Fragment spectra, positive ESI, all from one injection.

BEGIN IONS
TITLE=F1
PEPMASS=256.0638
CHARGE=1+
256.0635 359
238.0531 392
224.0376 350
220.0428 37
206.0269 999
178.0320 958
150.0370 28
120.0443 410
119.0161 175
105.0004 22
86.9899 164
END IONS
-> C11H14NO4S+; most likely C11H13NO4S as [M+H]+. No structure assigned. Estimated probability 0.98. Retention time: 3.0 min.
Fragment ions: m/z 86.9899 C3H3OS+ | m/z 119.0161 C4H7O2S+ | m/z 120.0443 C7H6NO+ | m/z 178.0320 C9H8NOS+ (C2H6O3 lost) | m/z 206.0269 C10H8NO2S+ (CH6O2 lost) | m/z 224.0376 C10H10NO3S+ (CH4O lost) | m/z 238.0531 C11H12NO3S+ (H2O lost) | m/z 256.0635 C11H14NO4S+ (precursor)

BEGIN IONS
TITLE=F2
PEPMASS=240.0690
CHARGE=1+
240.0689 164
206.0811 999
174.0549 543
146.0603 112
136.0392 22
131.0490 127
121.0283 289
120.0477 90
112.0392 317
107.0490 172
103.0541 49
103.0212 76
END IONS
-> C11H14NO3S+; most likely C11H13NO3S as [M+H]+. No structure assigned. Estimated probability 0.98. Retention time: 3.0 min.
Fragment ions: m/z 103.0212 C4H7OS+ | m/z 103.0541 C8H7+ | m/z 107.0490 C7H7O+ | m/z 112.0392 C5H6NO2+ | m/z 120.0477 C4H10NOS+ | m/z 121.0283 C7H5O2+ | m/z 131.0490 C9H7O+ | m/z 146.0603 C9H8NO+ (C2H6O2S lost) | m/z 174.0549 C10H8NO2+ (CH6OS lost) | m/z 206.0811 C11H12NO3+ (H2S lost) | m/z 240.0689 C11H14NO3S+ (precursor)

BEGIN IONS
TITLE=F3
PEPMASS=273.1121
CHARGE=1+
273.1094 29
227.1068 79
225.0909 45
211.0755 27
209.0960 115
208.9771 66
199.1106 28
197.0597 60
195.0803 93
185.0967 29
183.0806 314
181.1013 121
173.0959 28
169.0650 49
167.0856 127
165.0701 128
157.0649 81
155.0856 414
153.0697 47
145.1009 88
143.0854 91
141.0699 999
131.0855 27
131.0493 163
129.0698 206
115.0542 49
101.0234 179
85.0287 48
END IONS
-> Composition C16H17O4+; not identified further. Estimated probability 1.00. Retention time: 3.0 min.
Fragment ions: m/z 85.0287 C4H5O2+ | m/z 101.0234 C4H5O3+ | m/z 115.0542 C9H7+ | m/z 129.0698 C10H9+ | m/z 131.0493 C9H7O+ | m/z 141.0699 C11H9+ | m/z 143.0854 C11H11+ | m/z 145.1009 C11H13+ | m/z 153.0697 C12H9+ | m/z 155.0856 C12H11+ | m/z 157.0649 C11H9O+ | m/z 165.0701 C13H9+ | m/z 167.0856 C13H11+ | m/z 169.0650 C12H9O+ | m/z 181.1013 C14H13+ (C2H4O4 lost) | m/z 183.0806 C13H11O+ (C3H6O3 lost) | m/z 195.0803 C14H11O+ (C2H6O3 lost) | m/z 197.0597 C13H9O2+ (C3H8O2 lost) | m/z 209.0960 C15H13O+ (CH2O2 + H2O lost) | m/z 225.0909 C15H13O2+ (CH4O2 lost) | m/z 227.1068 C15H15O2+ (CH2O2 lost) | m/z 273.1094 C16H17O4+ (precursor)

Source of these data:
Organism: Pseudomonas
Mass spectrometer: Q Exactive
Fraction: 1
Study: Fractions Pseudomonas
